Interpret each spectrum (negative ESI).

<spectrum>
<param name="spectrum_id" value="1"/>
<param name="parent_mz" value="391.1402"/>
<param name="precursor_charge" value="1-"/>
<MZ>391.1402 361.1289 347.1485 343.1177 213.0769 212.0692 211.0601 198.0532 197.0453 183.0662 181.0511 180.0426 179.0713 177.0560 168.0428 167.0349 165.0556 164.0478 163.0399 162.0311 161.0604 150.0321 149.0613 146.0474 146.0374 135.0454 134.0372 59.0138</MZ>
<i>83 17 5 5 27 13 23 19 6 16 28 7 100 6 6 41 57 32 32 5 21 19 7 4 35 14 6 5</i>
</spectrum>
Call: Ion formula C20H23O8-; adduct and structure open. CE 27.5.
Peak assignments: 59.0138 C2H3O2- | 135.0454 C8H7O2- | 146.0374 C9H6O2-• | 149.0613 C9H9O2- | 150.0321 C8H6O3-• | 161.0604 C10H9O2- | 163.0399 C9H7O3- | 164.0478 C9H8O3-• | 165.0556 C9H9O3- | 167.0349 C8H7O4- | 177.0560 C10H9O3- | 179.0713 C10H11O3- | 181.0511 C9H9O4- | 183.0662 C9H11O4- | 197.0453 C9H9O5- loss of C11H14O3 | 198.0532 C9H10O5-• | 212.0692 C10H12O5-• | 213.0769 C10H13O5- loss of C10H10O3 | 361.1289 C19H21O7- loss of CH2O | 391.1402 C20H23O8- (precursor)

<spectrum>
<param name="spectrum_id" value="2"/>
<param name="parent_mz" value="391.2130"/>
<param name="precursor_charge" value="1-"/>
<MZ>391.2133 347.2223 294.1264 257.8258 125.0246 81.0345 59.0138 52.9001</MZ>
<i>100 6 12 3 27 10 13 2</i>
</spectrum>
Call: Ion formula C22H31O6-; adduct and structure open. CE 27.5.
Peak assignments: 59.0138 C2H3O2- | 81.0345 C5H5O- | 125.0246 C6H5O3- | 294.1264 C19H18O3-• | 347.2223 C21H31O4- loss of CO2 | 391.2133 C22H31O6- (precursor)

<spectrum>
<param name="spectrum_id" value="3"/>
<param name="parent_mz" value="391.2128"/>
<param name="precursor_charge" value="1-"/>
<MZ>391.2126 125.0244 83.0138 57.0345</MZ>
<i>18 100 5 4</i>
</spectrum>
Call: Ion formula C22H31O6-; adduct and structure open. CE 27.5.
Peak assignments: 57.0345 C3H5O- | 83.0138 C4H3O2- | 125.0244 C6H5O3- | 391.2126 C22H31O6- (precursor)

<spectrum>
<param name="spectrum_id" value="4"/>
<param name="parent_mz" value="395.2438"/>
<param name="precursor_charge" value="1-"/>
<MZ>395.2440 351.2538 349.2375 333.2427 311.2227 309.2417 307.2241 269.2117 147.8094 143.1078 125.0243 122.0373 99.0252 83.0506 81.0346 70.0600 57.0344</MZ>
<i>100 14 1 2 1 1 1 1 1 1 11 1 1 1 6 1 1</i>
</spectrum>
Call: Ion formula C22H35O6-; adduct and structure open. Likely class: Fatty Acyls. CE 27.5.
Peak assignments: 81.0346 C5H5O- | 83.0506 C5H7O- | 125.0243 C6H5O3- | 143.1078 C8H15O2- | 269.2117 C16H29O3- loss of C6H6O3 | 311.2227 C18H31O4- loss of C4H4O2 | 351.2538 C21H35O4- loss of CO2 | 395.2440 C22H35O6- (precursor)

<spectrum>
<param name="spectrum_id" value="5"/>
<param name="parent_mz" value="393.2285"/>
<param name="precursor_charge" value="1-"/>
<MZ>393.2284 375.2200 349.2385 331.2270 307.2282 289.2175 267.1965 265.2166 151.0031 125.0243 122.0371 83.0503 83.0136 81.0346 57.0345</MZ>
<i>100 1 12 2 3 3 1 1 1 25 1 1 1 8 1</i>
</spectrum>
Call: Likely formula C22H34O6 ([M-H]-, ion C22H33O6-). CE 27.5.
Peak assignments: 81.0346 C5H5O- | 83.0136 C4H3O2- | 83.0503 C5H7O- | 125.0243 C6H5O3- | 267.1965 C16H27O3- loss of C6H6O3 | 289.2175 C19H29O2- loss of C3H4O4 | 307.2282 C19H31O3- loss of C3H2O3 | 349.2385 C21H33O4- loss of CO2 | 393.2284 C22H33O6- (precursor)

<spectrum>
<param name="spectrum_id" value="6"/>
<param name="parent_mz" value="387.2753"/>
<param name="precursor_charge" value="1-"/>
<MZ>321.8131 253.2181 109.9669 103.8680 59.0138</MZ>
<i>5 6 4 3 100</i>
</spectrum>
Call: Ion formula C21H39O6-; adduct and structure open. CE 27.5.
Peak assignments: 59.0138 C2H3O2- | 253.2181 C16H29O2- loss of C5H10O4

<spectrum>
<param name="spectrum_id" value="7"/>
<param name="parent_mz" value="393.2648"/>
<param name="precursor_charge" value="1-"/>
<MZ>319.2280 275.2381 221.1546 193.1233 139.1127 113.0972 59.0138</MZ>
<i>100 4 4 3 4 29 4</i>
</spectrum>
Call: Ion formula C23H37O5-; adduct and structure open. CE 27.5.
Peak assignments: 59.0138 C2H3O2- | 113.0972 C7H13O- | 139.1127 C9H15O- | 221.1546 C14H21O2- loss of C9H16O3 | 319.2280 C20H31O3- loss of C3H6O2

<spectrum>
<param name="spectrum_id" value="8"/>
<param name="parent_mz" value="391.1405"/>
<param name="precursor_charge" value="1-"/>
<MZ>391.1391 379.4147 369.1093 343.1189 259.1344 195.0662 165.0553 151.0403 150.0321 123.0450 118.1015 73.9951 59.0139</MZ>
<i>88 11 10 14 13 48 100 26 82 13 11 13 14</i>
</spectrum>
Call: Ion formula C20H23O8-; adduct and structure open. CE 27.5.
Peak assignments: 59.0139 C2H3O2- | 123.0450 C7H7O2- | 150.0321 C8H6O3-• | 151.0403 C8H7O3- | 165.0553 C9H9O3- | 195.0662 C10H11O4- loss of C10H12O4 | 259.1344 C16H19O3- loss of C4H4O5 | 343.1189 C19H19O6- loss of CH4O2 | 391.1391 C20H23O8- (precursor)

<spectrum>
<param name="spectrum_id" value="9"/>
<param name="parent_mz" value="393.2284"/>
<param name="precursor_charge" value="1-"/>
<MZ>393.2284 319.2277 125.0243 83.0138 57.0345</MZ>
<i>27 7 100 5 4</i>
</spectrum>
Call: Likely formula C22H34O6 ([M-H]-, ion C22H33O6-). CE 27.5.
Peak assignments: 83.0138 C4H3O2- | 125.0243 C6H5O3- | 319.2277 C20H31O3- loss of C2H2O3 | 393.2284 C22H33O6- (precursor)

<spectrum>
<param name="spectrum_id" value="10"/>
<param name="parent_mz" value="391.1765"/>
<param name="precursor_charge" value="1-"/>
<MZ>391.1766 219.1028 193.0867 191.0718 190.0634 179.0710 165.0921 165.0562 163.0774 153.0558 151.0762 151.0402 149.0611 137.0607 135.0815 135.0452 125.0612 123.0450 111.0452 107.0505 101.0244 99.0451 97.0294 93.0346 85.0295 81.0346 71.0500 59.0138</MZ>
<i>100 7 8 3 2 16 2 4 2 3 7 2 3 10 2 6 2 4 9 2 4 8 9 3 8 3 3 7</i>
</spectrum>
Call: Likely formula C21H28O7 ([M-H]-, ion C21H27O7-). CE 27.5.
Peak assignments: 59.0138 C2H3O2- | 71.0500 C4H7O- | 81.0346 C5H5O- | 85.0295 C4H5O2- | 93.0346 C6H5O- | 97.0294 C5H5O2- | 99.0451 C5H7O2- | 101.0244 C4H5O3- | 107.0505 C7H7O- | 111.0452 C6H7O2- | 123.0450 C7H7O2- | 125.0612 C7H9O2- | 135.0452 C8H7O2- | 135.0815 C9H11O- | 137.0607 C8H9O2- | 149.0611 C9H9O2- | 151.0402 C8H7O3- | 151.0762 C9H11O2- | 153.0558 C8H9O3- | 163.0774 C10H11O2- | 165.0562 C9H9O3- | 165.0921 C10H13O2- | 179.0710 C10H11O3- | 190.0634 C11H10O3-• | 191.0718 C11H11O3- | 193.0867 C11H13O3- loss of C10H14O4 | 219.1028 C13H15O3- loss of C8H12O4 | 391.1766 C21H27O7- (precursor)

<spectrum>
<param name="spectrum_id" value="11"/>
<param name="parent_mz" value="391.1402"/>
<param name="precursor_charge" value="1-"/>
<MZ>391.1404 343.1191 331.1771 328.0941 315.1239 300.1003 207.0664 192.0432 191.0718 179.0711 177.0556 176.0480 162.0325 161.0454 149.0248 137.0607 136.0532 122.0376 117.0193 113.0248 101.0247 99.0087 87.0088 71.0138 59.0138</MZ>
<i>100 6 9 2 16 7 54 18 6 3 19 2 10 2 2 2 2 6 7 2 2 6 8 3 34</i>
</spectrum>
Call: Likely formula C20H24O8 ([M-H]-, ion C20H23O8-). CE 27.5.
Peak assignments: 59.0138 C2H3O2- | 71.0138 C3H3O2- | 87.0088 C3H3O3- | 99.0087 C4H3O3- | 101.0247 C4H5O3- | 113.0248 C5H5O3- | 117.0193 C4H5O4- | 122.0376 C7H6O2-• | 137.0607 C8H9O2- | 162.0325 C9H6O3-• | 177.0556 C10H9O3- | 179.0711 C10H11O3- | 191.0718 C11H11O3- | 192.0432 C10H8O4-• | 207.0664 C11H11O4- loss of C9H12O4 | 300.1003 C17H16O5-• | 315.1239 C18H19O5- loss of C2H4O3 | 343.1191 C19H19O6- loss of CH4O2 | 391.1404 C20H23O8- (precursor)
Structure candidates for C20H24O8 [M-H]-, most likely first: Massoniresinol, COc1cc(CC2(O)COC(c3ccc(O)c(OC)c3)C2(O)CO)ccc1O, p=0.11 | not listed, p=0.89

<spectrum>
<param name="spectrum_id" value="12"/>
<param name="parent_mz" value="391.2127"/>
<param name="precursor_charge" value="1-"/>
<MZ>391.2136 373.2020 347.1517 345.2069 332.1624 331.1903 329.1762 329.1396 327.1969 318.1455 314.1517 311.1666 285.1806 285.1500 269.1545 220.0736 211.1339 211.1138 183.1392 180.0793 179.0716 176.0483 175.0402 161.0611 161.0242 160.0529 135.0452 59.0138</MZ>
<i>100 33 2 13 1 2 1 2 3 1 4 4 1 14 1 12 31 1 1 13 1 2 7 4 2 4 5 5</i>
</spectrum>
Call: Ion formula C22H31O6-; adduct and structure open. CE 27.5.
Peak assignments: 59.0138 C2H3O2- | 135.0452 C8H7O2- | 160.0529 C10H8O2-• | 161.0242 C9H5O3- | 161.0611 C10H9O2- | 175.0402 C10H7O3- | 180.0793 C10H12O3-• | 183.1392 C11H19O2- | 211.1138 C15H15O- loss of C7H16O5 | 211.1339 C12H19O3- loss of C10H12O3 | 220.0736 C12H12O4-• | 269.1545 C18H21O2- loss of C4H10O4 | 285.1500 C18H21O3- loss of C4H10O3 | 314.1517 C19H22O4-• | 327.1969 C21H27O3- loss of CH2O2 + H2O | 329.1396 C19H21O5- loss of C3H10O | 329.1762 C20H25O4- loss of C2H6O2 | 345.2069 C21H29O4- loss of CH2O2 | 373.2020 C22H29O5- loss of H2O | 391.2136 C22H31O6- (precursor)

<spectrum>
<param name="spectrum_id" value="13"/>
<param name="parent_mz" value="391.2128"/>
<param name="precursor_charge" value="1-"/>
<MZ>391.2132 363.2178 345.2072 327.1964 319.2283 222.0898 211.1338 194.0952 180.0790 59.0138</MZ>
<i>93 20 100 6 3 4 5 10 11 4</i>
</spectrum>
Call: Ion formula C22H31O6-; adduct and structure open. CE 27.5.
Peak assignments: 180.0790 C10H12O3-• | 194.0952 C11H14O3-• | 211.1338 C12H19O3- loss of C10H12O3 | 327.1964 C21H27O3- loss of CH2O2 + H2O | 345.2072 C21H29O4- loss of CH2O2 | 363.2178 C21H31O5- loss of CO | 391.2132 C22H31O6- (precursor)

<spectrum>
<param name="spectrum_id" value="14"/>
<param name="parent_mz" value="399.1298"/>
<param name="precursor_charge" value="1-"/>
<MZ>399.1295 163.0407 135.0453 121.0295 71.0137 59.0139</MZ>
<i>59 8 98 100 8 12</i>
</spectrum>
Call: Likely formula C18H24O10 ([M-H]-, ion C18H23O10-). CE 27.5.
Peak assignments: 59.0139 C2H3O2- | 71.0137 C3H3O2- | 121.0295 C7H5O2- | 135.0453 C8H7O2- | 163.0407 C9H7O3- | 399.1295 C18H23O10- (precursor)

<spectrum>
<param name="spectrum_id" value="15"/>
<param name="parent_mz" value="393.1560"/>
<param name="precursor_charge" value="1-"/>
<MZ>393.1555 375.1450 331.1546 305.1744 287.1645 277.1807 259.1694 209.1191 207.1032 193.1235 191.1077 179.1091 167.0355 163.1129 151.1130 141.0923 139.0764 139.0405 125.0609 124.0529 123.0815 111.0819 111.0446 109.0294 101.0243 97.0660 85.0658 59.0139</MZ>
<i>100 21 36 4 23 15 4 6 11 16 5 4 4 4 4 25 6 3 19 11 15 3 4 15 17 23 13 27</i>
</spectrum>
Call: Likely formula C20H26O8 ([M-H]-, ion C20H25O8-). CE 27.5.
Peak assignments: 59.0139 C2H3O2- | 85.0658 C5H9O- | 97.0660 C6H9O- | 101.0243 C4H5O3- | 109.0294 C6H5O2- | 111.0446 C6H7O2- | 111.0819 C7H11O- | 123.0815 C8H11O- | 124.0529 C7H8O2-• | 125.0609 C7H9O2- | 139.0405 C7H7O3- | 139.0764 C8H11O2- | 141.0923 C8H13O2- | 151.1130 C10H15O- | 163.1129 C11H15O- | 167.0355 C8H7O4- | 191.1077 C12H15O2- | 193.1235 C12H17O2- | 207.1032 C12H15O3- loss of C8H10O5 | 209.1191 C12H17O3- loss of C8H8O5 | 277.1807 C17H25O3- loss of C3O5 | 331.1546 C19H23O5- loss of CH2O3 | 375.1450 C20H23O7- loss of H2O | 393.1555 C20H25O8- (precursor)

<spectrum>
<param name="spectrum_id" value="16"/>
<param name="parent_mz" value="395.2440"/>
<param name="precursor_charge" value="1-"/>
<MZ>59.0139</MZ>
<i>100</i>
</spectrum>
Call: Ion formula C22H35O6-; adduct and structure open. CE 27.5.
Peak assignments: 59.0139 C2H3O2-

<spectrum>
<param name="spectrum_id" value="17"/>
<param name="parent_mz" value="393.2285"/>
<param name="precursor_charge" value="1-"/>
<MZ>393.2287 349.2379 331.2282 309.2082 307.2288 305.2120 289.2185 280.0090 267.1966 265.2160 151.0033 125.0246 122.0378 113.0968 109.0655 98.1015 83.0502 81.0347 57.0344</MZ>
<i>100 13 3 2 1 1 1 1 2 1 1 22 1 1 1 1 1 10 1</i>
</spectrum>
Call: Likely formula C22H34O6 ([M-H]-, ion C22H33O6-). CE 27.5.
Peak assignments: 57.0344 C3H5O- | 81.0347 C5H5O- | 83.0502 C5H7O- | 125.0246 C6H5O3- | 267.1966 C16H27O3- loss of C6H6O3 | 289.2185 C19H29O2- loss of C3H4O4 | 307.2288 C19H31O3- loss of C3H2O3 | 309.2082 C18H29O4- loss of C4H4O2 | 331.2282 C21H31O3- loss of CH2O3 | 349.2379 C21H33O4- loss of CO2 | 393.2287 C22H33O6- (precursor)

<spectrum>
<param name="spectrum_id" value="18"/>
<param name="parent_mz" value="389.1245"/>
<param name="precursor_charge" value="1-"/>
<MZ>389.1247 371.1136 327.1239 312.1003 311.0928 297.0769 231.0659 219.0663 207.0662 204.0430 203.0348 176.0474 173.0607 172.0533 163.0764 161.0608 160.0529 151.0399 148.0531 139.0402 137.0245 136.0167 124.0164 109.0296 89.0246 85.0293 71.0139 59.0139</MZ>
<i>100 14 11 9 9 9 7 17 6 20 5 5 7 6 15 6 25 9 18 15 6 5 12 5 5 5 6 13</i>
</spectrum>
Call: Likely formula C20H22O8 ([M-H]-, ion C20H21O8-). CE 27.5.
Peak assignments: 59.0139 C2H3O2- | 71.0139 C3H3O2- | 85.0293 C4H5O2- | 89.0246 C3H5O3- | 109.0296 C6H5O2- | 124.0164 C6H4O3-• | 136.0167 C7H4O3-• | 137.0245 C7H5O3- | 139.0402 C7H7O3- | 148.0531 C9H8O2-• | 151.0399 C8H7O3- | 160.0529 C10H8O2-• | 161.0608 C10H9O2- | 163.0764 C10H11O2- | 172.0533 C11H8O2-• | 173.0607 C11H9O2- | 176.0474 C10H8O3-• | 203.0348 C11H7O4- loss of C9H14O4 | 204.0430 C11H8O4-• | 207.0662 C11H11O4- loss of C9H10O4 | 219.0663 C12H11O4- loss of C8H10O4 | 231.0659 C13H11O4- loss of C7H10O4 | 297.0769 C17H13O5- loss of C3H8O3 | 311.0928 C18H15O5- loss of C2H6O3 | 312.1003 C18H16O5-• | 327.1239 C19H19O5- loss of CH2O3 | 371.1136 C20H19O7- loss of H2O | 389.1247 C20H21O8- (precursor)

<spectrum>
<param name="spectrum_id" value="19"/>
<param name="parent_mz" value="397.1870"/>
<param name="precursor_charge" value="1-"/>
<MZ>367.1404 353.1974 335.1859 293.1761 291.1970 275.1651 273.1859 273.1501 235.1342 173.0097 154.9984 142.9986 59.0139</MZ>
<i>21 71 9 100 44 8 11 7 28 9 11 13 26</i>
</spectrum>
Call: Likely formula C20H30O8 ([M-H]-, ion C20H29O8-). CE 27.5.
Peak assignments: 59.0139 C2H3O2- | 142.9986 C5H3O5- | 173.0097 C6H5O6- | 235.1342 C14H19O3- loss of C6H10O5 | 273.1501 C17H21O3- loss of C3H8O5 | 273.1859 C18H25O2- loss of C2H4O6 | 275.1651 C17H23O3- loss of C3H6O5 | 291.1970 C18H27O3- loss of C2H2O5 | 293.1761 C17H25O4- loss of C3H4O4 | 335.1859 C19H27O5- loss of CH2O3 | 353.1974 C19H29O6- loss of CO2 | 367.1404 C18H23O8- loss of C2H6

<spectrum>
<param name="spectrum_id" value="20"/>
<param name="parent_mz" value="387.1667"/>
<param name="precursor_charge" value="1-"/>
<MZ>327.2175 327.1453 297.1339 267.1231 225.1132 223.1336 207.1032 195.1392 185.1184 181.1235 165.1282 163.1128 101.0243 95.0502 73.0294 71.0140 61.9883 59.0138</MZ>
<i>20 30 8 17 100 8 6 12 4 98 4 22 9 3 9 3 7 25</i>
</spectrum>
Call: Ion formula C18H27O9-; adduct and structure open. CE 27.5.
Peak assignments: 59.0138 C2H3O2- | 73.0294 C3H5O2- | 101.0243 C4H5O3- | 163.1128 C11H15O- | 181.1235 C11H17O2- | 195.1392 C12H19O2- loss of C6H8O7 | 207.1032 C12H15O3- loss of C6H12O6 | 223.1336 C13H19O3- loss of C5H8O6 | 225.1132 C12H17O4- loss of C6H10O5 | 267.1231 C14H19O5- loss of C4H8O4 | 297.1339 C15H21O6- loss of C3H6O3 | 327.1453 C16H23O7- loss of C2H4O2

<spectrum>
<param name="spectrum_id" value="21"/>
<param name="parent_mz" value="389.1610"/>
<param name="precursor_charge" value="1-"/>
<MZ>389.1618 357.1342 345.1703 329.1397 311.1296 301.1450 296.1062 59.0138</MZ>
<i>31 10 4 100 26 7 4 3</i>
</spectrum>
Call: Ion formula C21H25O7-; adduct and structure open. CE 27.5.
Peak assignments: 301.1450 C18H21O4- loss of C3H4O3 | 311.1296 C19H19O4- loss of C2H6O3 | 329.1397 C19H21O5- loss of C2H4O2 | 357.1342 C20H21O6- loss of CH4O | 389.1618 C21H25O7- (precursor)

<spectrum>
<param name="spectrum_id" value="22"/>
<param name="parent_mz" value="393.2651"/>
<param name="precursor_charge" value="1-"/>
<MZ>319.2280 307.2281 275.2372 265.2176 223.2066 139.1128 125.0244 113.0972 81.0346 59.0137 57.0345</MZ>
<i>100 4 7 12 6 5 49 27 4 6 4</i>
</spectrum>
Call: Ion formula C23H37O5-; adduct and structure open. CE 27.5.
Peak assignments: 57.0345 C3H5O- | 59.0137 C2H3O2- | 81.0346 C5H5O- | 113.0972 C7H13O- | 125.0244 C6H5O3- | 139.1128 C9H15O- | 223.2066 C15H27O- loss of C8H10O4 | 265.2176 C17H29O2- loss of C6H8O3 | 319.2280 C20H31O3- loss of C3H6O2

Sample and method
Species named by the depositors: Taxus wallichiana var. chinensis
Instrument: Q Exactive
Dataset: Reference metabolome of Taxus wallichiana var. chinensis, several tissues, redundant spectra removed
